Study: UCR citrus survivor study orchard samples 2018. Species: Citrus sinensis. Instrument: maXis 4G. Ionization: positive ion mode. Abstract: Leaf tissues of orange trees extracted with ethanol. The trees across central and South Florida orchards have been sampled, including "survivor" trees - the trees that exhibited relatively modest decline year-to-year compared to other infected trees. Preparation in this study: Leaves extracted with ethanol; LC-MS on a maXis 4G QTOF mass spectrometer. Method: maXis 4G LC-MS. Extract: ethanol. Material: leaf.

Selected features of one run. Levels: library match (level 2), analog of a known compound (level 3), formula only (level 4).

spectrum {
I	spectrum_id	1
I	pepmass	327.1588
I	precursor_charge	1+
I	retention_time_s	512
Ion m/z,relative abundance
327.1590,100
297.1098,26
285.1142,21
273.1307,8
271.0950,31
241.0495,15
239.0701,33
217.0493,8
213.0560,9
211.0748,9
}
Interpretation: C20H23O4+; most likely C20H22O4 as [M+H]+. No structure assigned.
Fragment ions: m/z 211.0748 C14H11O2+ | m/z 217.0493 C12H9O4+ | m/z 239.0701 C15H11O3+ | m/z 241.0495 C14H9O4+ | m/z 271.0950 C16H15O4+ | m/z 297.1098 C18H17O4+ | m/z 327.1590 C20H23O4+ (precursor)
Ranked candidates for C20H22O4 [M+H]+: Dentatin, C=CC(C)(C)c1c2c(c(OC)c3ccc(=O)oc13)C=CC(C)(C)O2, p=0.29 | C=CC(C)(C)c1c(OC)c2c(c3ccc(=O)oc13)OC(C)(C)C=C2, p=0.17 | none of these, p=0.54

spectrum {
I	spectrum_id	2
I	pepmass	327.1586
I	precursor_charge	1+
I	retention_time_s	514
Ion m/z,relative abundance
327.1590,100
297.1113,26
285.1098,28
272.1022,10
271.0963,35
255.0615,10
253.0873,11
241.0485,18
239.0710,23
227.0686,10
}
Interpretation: C20H23O4+; most likely C20H22O4 as [M+H]+. No structure assigned.
Fragment ions: m/z 227.0686 C14H11O3+ | m/z 241.0485 C14H9O4+ | m/z 271.0963 C16H15O4+ | m/z 285.1098 C17H17O4+ | m/z 297.1113 C18H17O4+ | m/z 327.1590 C20H23O4+ (precursor)
Ranked candidates for C20H22O4 [M+H]+: Dentatin, C=CC(C)(C)c1c2c(c(OC)c3ccc(=O)oc13)C=CC(C)(C)O2, p=0.29 | C=CC(C)(C)c1c(OC)c2c(c3ccc(=O)oc13)OC(C)(C)C=C2, p=0.17 | none of these, p=0.54

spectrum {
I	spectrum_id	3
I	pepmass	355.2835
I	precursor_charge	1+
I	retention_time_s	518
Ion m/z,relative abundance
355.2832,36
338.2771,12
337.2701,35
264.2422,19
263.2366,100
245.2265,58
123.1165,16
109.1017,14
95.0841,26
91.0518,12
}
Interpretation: [M+H]+ of C21H38O4. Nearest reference: MG 18:2; the fit is partial.
Fragment ions: m/z 95.0841 C7H11+ | m/z 123.1165 C9H15+ | m/z 245.2265 C18H29+ | m/z 263.2366 C18H31O+ | m/z 337.2701 C21H37O3+ | m/z 355.2832 C21H39O4+ (precursor)

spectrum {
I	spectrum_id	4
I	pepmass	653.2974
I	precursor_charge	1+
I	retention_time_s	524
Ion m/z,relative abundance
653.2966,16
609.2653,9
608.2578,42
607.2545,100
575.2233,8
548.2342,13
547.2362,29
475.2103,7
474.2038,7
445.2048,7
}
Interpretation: C37H41N4O7+; most likely C37H40N4O7 as [M+H]+. No structure assigned.
Fragment ions: m/z 445.2048 C22H29N4O6+ | m/z 474.2038 C32H28NO3+ | m/z 548.2342 C30H34N3O7+ | m/z 575.2233 C34H31N4O5+ | m/z 607.2545 C35H35N4O6+ | m/z 609.2653 C35H37N4O6+ | m/z 653.2966 C37H41N4O7+ (precursor)

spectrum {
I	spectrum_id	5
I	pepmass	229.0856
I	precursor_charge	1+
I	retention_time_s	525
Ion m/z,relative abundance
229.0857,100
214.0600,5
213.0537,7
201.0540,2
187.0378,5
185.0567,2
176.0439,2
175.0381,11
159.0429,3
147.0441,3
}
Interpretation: C14H13O3+; most likely C14H12O3 as [M+H]+. No structure assigned.
Fragment ions: m/z 147.0441 C9H7O2+ | m/z 159.0429 C10H7O2+ | m/z 175.0381 C10H7O3+ | m/z 187.0378 C11H7O3+ | m/z 201.0540 C12H9O3+ | m/z 213.0537 C13H9O3+ | m/z 214.0600 C13H10O3+• | m/z 229.0857 C14H13O3+ (precursor)
Ranked candidates for C14H12O3 [M+H]+: Seselin, CC1(C)C=Cc2c(ccc3ccc(=O)oc23)O1, p=0.19 | Xanthyletin, CC1(C)C=Cc2cc3ccc(=O)oc3cc2O1, p=0.11 | none of these, p=0.70

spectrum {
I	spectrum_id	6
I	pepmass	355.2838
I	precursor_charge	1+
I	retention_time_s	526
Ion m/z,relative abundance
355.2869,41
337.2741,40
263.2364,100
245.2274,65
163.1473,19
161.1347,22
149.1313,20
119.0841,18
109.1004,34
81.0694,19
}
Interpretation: [M+H]+ of MG 18:2, C21H38O4; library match, given at the level the spectrum supports.
Fragment ions: m/z 81.0694 C6H9+ | m/z 109.1004 C8H13+ | m/z 119.0841 C9H11+ | m/z 149.1313 C11H17+ | m/z 163.1473 C12H19+ | m/z 263.2364 C18H31O+ | m/z 337.2741 C21H37O3+

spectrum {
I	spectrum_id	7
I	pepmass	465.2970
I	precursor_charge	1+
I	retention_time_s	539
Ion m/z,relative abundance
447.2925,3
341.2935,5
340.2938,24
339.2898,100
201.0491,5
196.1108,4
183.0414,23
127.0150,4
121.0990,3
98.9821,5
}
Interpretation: C23H46O7P+; most likely C23H45O7P as [M+H]+. No structure assigned. Class: Glycerophospholipids.
Fragment ions: m/z 127.0150 C2H8O4P+ | m/z 183.0414 C5H12O5P+ | m/z 339.2898 C21H39O3+
Ranked candidates for C23H45O7P [M+H]+: CCCCCCCCC=CCCCCCCCC(=O)OCC(O)COP(=O)(O)OCC, p=0.48 | CCCCCCCCC=CCCCCCCCC(=O)OCC(O)COP(=O)(OC)OC, p=0.19 | none of these, p=0.33

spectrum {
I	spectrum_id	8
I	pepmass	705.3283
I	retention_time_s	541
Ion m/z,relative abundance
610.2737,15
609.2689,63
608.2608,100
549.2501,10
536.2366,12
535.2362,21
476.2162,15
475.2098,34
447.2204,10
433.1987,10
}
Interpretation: No annotation.

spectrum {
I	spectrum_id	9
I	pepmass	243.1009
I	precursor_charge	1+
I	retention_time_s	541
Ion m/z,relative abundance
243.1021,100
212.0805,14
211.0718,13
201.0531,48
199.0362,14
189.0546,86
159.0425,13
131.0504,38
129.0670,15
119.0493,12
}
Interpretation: The ion is C15H15O3+.
Fragment ions: m/z 119.0493 C8H7O+ | m/z 159.0425 C10H7O2+ | m/z 189.0546 C11H9O3+ | m/z 201.0531 C12H9O3+ | m/z 243.1021 C15H15O3+ (precursor)
Ranked candidates: Auraptenol, C=C(C)C(O)Cc1c(OC)ccc2ccc(=O)oc12 as [M+H-H2O]+, p=0.19 | Micromarin F, COc1ccc2ccc(=O)oc2c1CC=C(C)CO as [M+H-H2O]+, p=0.09 | 7-methoxy-8-[(1Z,3E)-penta-1,3-dienyl]chromen-2-one, CC=CC=Cc1c(OC)ccc2ccc(=O)oc12 as [M+H]+, p=0.04 | none of these, p=0.68

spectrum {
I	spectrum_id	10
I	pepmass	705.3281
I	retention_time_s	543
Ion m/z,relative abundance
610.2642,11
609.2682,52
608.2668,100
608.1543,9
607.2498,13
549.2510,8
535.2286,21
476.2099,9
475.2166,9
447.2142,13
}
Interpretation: No annotation.

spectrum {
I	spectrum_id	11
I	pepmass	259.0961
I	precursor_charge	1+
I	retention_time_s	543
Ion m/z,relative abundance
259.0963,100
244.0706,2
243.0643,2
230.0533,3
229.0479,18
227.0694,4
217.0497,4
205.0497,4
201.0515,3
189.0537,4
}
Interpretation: The ion is C15H15O4+.
Fragment ions: m/z 189.0537 C11H9O3+ | m/z 205.0497 C11H9O4+ | m/z 217.0497 C12H9O4+ | m/z 227.0694 C14H11O3+ | m/z 229.0479 C13H9O4+ | m/z 243.0643 C14H11O4+ | m/z 244.0706 C14H12O4+• | m/z 259.0963 C15H15O4+ (precursor)

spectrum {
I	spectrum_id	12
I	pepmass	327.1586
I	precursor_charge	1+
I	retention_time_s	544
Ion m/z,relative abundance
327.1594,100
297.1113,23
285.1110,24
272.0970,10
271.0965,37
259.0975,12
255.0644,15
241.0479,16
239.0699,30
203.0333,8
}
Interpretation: The ion is C20H23O4+.
Fragment ions: m/z 203.0333 C11H7O4+ | m/z 239.0699 C15H11O3+ | m/z 241.0479 C14H9O4+ | m/z 255.0644 C15H11O4+ | m/z 271.0965 C16H15O4+ | m/z 285.1110 C17H17O4+ | m/z 297.1113 C18H17O4+ | m/z 327.1594 C20H23O4+ (precursor)

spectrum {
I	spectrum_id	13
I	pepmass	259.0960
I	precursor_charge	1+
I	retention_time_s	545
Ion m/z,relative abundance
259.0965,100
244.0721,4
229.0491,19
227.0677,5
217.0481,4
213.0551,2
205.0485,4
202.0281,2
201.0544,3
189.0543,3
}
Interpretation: The ion is C15H15O4+.
Fragment ions: m/z 189.0543 C11H9O3+ | m/z 201.0544 C12H9O3+ | m/z 205.0485 C11H9O4+ | m/z 217.0481 C12H9O4+ | m/z 227.0677 C14H11O3+ | m/z 229.0491 C13H9O4+ | m/z 244.0721 C14H12O4+• | m/z 259.0965 C15H15O4+ (precursor)

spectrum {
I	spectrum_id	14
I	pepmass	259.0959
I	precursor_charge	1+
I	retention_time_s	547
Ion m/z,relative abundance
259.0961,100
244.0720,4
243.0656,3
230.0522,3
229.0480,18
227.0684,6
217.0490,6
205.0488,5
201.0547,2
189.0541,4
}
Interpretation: The ion is C15H15O4+.
Fragment ions: m/z 189.0541 C11H9O3+ | m/z 201.0547 C12H9O3+ | m/z 205.0488 C11H9O4+ | m/z 217.0490 C12H9O4+ | m/z 227.0684 C14H11O3+ | m/z 229.0480 C13H9O4+ | m/z 244.0720 C14H12O4+• | m/z 259.0961 C15H15O4+ (precursor)

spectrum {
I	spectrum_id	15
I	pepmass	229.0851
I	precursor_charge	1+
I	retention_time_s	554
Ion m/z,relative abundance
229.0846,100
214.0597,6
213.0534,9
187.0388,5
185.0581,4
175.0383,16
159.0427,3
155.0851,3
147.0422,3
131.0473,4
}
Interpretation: C14H13O3+; most likely C14H12O3 as [M+H]+. No structure assigned.
Fragment ions: m/z 155.0851 C12H11+ | m/z 159.0427 C10H7O2+ | m/z 175.0383 C10H7O3+ | m/z 185.0581 C12H9O2+ | m/z 187.0388 C11H7O3+ | m/z 213.0534 C13H9O3+ | m/z 229.0846 C14H13O3+ (precursor)
Ranked candidates for C14H12O3 [M+H]+: Seselin, CC1(C)C=Cc2c(ccc3ccc(=O)oc23)O1, p=0.19 | Xanthyletin, CC1(C)C=Cc2cc3ccc(=O)oc3cc2O1, p=0.11 | none of these, p=0.70

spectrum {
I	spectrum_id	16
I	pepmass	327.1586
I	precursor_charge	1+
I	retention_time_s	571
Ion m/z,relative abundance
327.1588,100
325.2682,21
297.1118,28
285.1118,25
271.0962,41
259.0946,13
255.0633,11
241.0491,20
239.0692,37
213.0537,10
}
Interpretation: C20H23O4+; most likely C20H22O4 as [M+H]+. No structure assigned.
Fragment ions: m/z 213.0537 C13H9O3+ | m/z 239.0692 C15H11O3+ | m/z 241.0491 C14H9O4+ | m/z 255.0633 C15H11O4+ | m/z 259.0946 C15H15O4+ | m/z 271.0962 C16H15O4+ | m/z 285.1118 C17H17O4+ | m/z 297.1118 C18H17O4+ | m/z 327.1588 C20H23O4+ (precursor)
Ranked candidates for C20H22O4 [M+H]+: Dentatin, C=CC(C)(C)c1c2c(c(OC)c3ccc(=O)oc13)C=CC(C)(C)O2, p=0.29 | C=CC(C)(C)c1c(OC)c2c(c3ccc(=O)oc13)OC(C)(C)C=C2, p=0.17 | none of these, p=0.54

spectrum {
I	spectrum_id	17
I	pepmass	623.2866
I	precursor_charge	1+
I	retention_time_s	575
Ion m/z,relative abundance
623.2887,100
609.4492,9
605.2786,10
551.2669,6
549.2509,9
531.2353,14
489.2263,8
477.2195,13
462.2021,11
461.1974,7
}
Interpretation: C34H36FN8O3+ fits the precursor and fragments; [M+H]+ of C34H35FN8O3. Structure not assigned.
Fragment ions: m/z 605.2786 C34H34FN8O2+ | m/z 623.2887 C34H36FN8O3+ (precursor)

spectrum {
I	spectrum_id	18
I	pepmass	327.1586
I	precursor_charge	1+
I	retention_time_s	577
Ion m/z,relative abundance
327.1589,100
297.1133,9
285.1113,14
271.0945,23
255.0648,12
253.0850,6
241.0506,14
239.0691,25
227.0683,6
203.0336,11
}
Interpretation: C20H23O4+; most likely C20H22O4 as [M+H]+. No structure assigned.
Fragment ions: m/z 203.0336 C11H7O4+ | m/z 227.0683 C14H11O3+ | m/z 239.0691 C15H11O3+ | m/z 253.0850 C16H13O3+ | m/z 255.0648 C15H11O4+ | m/z 271.0945 C16H15O4+ | m/z 285.1113 C17H17O4+ | m/z 327.1589 C20H23O4+ (precursor)
Ranked candidates for C20H22O4 [M+H]+: Dentatin, C=CC(C)(C)c1c2c(c(OC)c3ccc(=O)oc13)C=CC(C)(C)O2, p=0.29 | C=CC(C)(C)c1c(OC)c2c(c3ccc(=O)oc13)OC(C)(C)C=C2, p=0.17 | none of these, p=0.54

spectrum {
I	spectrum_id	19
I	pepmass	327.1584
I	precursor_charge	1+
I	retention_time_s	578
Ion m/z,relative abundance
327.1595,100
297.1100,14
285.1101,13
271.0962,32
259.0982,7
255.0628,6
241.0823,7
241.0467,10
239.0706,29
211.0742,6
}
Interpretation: C20H23O4+; most likely C20H22O4 as [M+H]+. No structure assigned.
Fragment ions: m/z 211.0742 C14H11O2+ | m/z 239.0706 C15H11O3+ | m/z 241.0467 C14H9O4+ | m/z 255.0628 C15H11O4+ | m/z 271.0962 C16H15O4+ | m/z 285.1101 C17H17O4+ | m/z 297.1100 C18H17O4+ | m/z 327.1595 C20H23O4+ (precursor)
Ranked candidates for C20H22O4 [M+H]+: Dentatin, C=CC(C)(C)c1c2c(c(OC)c3ccc(=O)oc13)C=CC(C)(C)O2, p=0.29 | C=CC(C)(C)c1c(OC)c2c(c3ccc(=O)oc13)OC(C)(C)C=C2, p=0.17 | none of these, p=0.54

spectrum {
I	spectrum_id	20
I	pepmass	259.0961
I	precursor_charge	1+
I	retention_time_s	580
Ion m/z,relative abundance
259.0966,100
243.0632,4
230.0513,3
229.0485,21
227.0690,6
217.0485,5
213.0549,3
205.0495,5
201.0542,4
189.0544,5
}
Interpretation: The ion is C15H15O4+. Class: Coumarins and derivatives.
Fragment ions: m/z 189.0544 C11H9O3+ | m/z 201.0542 C12H9O3+ | m/z 205.0495 C11H9O4+ | m/z 213.0549 C13H9O3+ | m/z 217.0485 C12H9O4+ | m/z 227.0690 C14H11O3+ | m/z 229.0485 C13H9O4+ | m/z 243.0632 C14H11O4+ | m/z 259.0966 C15H15O4+ (precursor)

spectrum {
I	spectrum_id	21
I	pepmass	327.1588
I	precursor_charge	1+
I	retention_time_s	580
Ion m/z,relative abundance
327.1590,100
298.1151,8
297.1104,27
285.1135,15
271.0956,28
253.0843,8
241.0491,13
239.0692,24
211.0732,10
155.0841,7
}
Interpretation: The ion is C20H23O4+.
Fragment ions: m/z 155.0841 C12H11+ | m/z 211.0732 C14H11O2+ | m/z 239.0692 C15H11O3+ | m/z 241.0491 C14H9O4+ | m/z 253.0843 C16H13O3+ | m/z 271.0956 C16H15O4+ | m/z 297.1104 C18H17O4+ | m/z 327.1590 C20H23O4+ (precursor)

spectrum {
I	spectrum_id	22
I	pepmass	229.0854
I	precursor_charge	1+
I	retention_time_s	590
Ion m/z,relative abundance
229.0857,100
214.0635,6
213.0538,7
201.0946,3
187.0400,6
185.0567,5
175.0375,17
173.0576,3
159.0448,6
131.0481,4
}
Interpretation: C14H13O3+; most likely C14H12O3 as [M+H]+. No structure assigned.
Fragment ions: m/z 131.0481 C9H7O+ | m/z 175.0375 C10H7O3+ | m/z 213.0538 C13H9O3+ | m/z 229.0857 C14H13O3+ (precursor)
Ranked candidates for C14H12O3 [M+H]+: Seselin, CC1(C)C=Cc2c(ccc3ccc(=O)oc23)O1, p=0.19 | Xanthyletin, CC1(C)C=Cc2cc3ccc(=O)oc3cc2O1, p=0.11 | none of these, p=0.70

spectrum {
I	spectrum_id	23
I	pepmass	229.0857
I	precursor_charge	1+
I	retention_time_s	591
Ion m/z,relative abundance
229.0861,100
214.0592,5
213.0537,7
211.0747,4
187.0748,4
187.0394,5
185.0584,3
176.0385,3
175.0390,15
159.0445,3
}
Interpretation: C14H13O3+; most likely C14H12O3 as [M+H]+. No structure assigned.
Fragment ions: m/z 175.0390 C10H7O3+ | m/z 185.0584 C12H9O2+ | m/z 187.0748 C12H11O2+ | m/z 211.0747 C14H11O2+ | m/z 213.0537 C13H9O3+ | m/z 229.0861 C14H13O3+ (precursor)
Ranked candidates for C14H12O3 [M+H]+: Seselin, CC1(C)C=Cc2c(ccc3ccc(=O)oc23)O1, p=0.19 | Xanthyletin, CC1(C)C=Cc2cc3ccc(=O)oc3cc2O1, p=0.11 | none of these, p=0.70

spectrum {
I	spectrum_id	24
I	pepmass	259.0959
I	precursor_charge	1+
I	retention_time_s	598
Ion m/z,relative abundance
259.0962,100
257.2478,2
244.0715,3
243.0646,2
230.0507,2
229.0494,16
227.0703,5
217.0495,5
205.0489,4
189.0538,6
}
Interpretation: The ion is C15H15O4+.
Fragment ions: m/z 189.0538 C11H9O3+ | m/z 205.0489 C11H9O4+ | m/z 217.0495 C12H9O4+ | m/z 227.0703 C14H11O3+ | m/z 229.0494 C13H9O4+ | m/z 243.0646 C14H11O4+ | m/z 244.0715 C14H12O4+• | m/z 259.0962 C15H15O4+ (precursor)

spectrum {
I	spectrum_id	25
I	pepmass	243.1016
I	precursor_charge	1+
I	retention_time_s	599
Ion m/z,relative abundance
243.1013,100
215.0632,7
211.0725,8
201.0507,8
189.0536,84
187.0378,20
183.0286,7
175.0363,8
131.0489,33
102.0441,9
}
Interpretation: The ion is C15H15O3+.
Fragment ions: m/z 131.0489 C9H7O+ | m/z 187.0378 C11H7O3+ | m/z 189.0536 C11H9O3+ | m/z 243.1013 C15H15O3+ (precursor)
Ranked candidates for C15H16O4 [M+H-H2O]+: Auraptenol, C=C(C)C(O)Cc1c(OC)ccc2ccc(=O)oc12, p=0.21 | Micromarin F, COc1ccc2ccc(=O)oc2c1CC=C(C)CO, p=0.05 | none of these, p=0.74

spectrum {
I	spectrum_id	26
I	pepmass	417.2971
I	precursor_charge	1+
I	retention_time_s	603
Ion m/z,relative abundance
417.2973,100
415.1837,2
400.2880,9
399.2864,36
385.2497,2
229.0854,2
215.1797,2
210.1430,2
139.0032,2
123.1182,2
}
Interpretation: The ion is C24H42NaO4+.
Fragment ions: m/z 215.1797 C16H23+ | m/z 399.2864 C24H40NaO3+ | m/z 417.2973 C24H42NaO4+ (precursor)

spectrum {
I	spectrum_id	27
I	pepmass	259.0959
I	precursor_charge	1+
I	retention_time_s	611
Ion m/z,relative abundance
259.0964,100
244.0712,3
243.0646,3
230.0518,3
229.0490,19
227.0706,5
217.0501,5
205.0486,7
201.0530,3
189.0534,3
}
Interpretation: The ion is C15H15O4+.
Fragment ions: m/z 189.0534 C11H9O3+ | m/z 201.0530 C12H9O3+ | m/z 205.0486 C11H9O4+ | m/z 227.0706 C14H11O3+ | m/z 229.0490 C13H9O4+ | m/z 243.0646 C14H11O4+ | m/z 244.0712 C14H12O4+• | m/z 259.0964 C15H15O4+ (precursor)

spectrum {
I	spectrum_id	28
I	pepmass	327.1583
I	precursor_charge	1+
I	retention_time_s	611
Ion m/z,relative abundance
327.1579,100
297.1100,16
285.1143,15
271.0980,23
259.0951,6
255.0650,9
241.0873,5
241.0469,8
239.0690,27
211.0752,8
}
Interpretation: C20H23O4+; most likely C20H22O4 as [M+H]+. No structure assigned.
Fragment ions: m/z 211.0752 C14H11O2+ | m/z 239.0690 C15H11O3+ | m/z 241.0469 C14H9O4+ | m/z 255.0650 C15H11O4+ | m/z 259.0951 C15H15O4+ | m/z 297.1100 C18H17O4+ | m/z 327.1579 C20H23O4+ (precursor)
Ranked candidates for C20H22O4 [M+H]+: Dentatin, C=CC(C)(C)c1c2c(c(OC)c3ccc(=O)oc13)C=CC(C)(C)O2, p=0.29 | C=CC(C)(C)c1c(OC)c2c(c3ccc(=O)oc13)OC(C)(C)C=C2, p=0.17 | none of these, p=0.54

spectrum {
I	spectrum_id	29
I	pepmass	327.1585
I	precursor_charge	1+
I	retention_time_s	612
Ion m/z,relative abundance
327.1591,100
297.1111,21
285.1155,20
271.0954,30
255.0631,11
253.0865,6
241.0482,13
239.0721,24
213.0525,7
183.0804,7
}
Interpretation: C20H23O4+; most likely C20H22O4 as [M+H]+. No structure assigned.
Fragment ions: m/z 183.0804 C13H11O+ | m/z 213.0525 C13H9O3+ | m/z 241.0482 C14H9O4+ | m/z 255.0631 C15H11O4+ | m/z 271.0954 C16H15O4+ | m/z 297.1111 C18H17O4+ | m/z 327.1591 C20H23O4+ (precursor)
Ranked candidates for C20H22O4 [M+H]+: Dentatin, C=CC(C)(C)c1c2c(c(OC)c3ccc(=O)oc13)C=CC(C)(C)O2, p=0.29 | C=CC(C)(C)c1c(OC)c2c(c3ccc(=O)oc13)OC(C)(C)C=C2, p=0.17 | none of these, p=0.54

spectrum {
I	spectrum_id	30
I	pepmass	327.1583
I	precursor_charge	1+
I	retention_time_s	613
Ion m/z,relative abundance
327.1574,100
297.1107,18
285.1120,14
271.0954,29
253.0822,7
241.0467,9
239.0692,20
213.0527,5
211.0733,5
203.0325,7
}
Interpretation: C20H23O4+; most likely C20H22O4 as [M+H]+. No structure assigned.
Fragment ions: m/z 203.0325 C11H7O4+ | m/z 211.0733 C14H11O2+ | m/z 213.0527 C13H9O3+ | m/z 239.0692 C15H11O3+ | m/z 241.0467 C14H9O4+ | m/z 271.0954 C16H15O4+ | m/z 285.1120 C17H17O4+ | m/z 297.1107 C18H17O4+ | m/z 327.1574 C20H23O4+ (precursor)
Ranked candidates for C20H22O4 [M+H]+: Dentatin, C=CC(C)(C)c1c2c(c(OC)c3ccc(=O)oc13)C=CC(C)(C)O2, p=0.29 | C=CC(C)(C)c1c(OC)c2c(c3ccc(=O)oc13)OC(C)(C)C=C2, p=0.17 | none of these, p=0.54
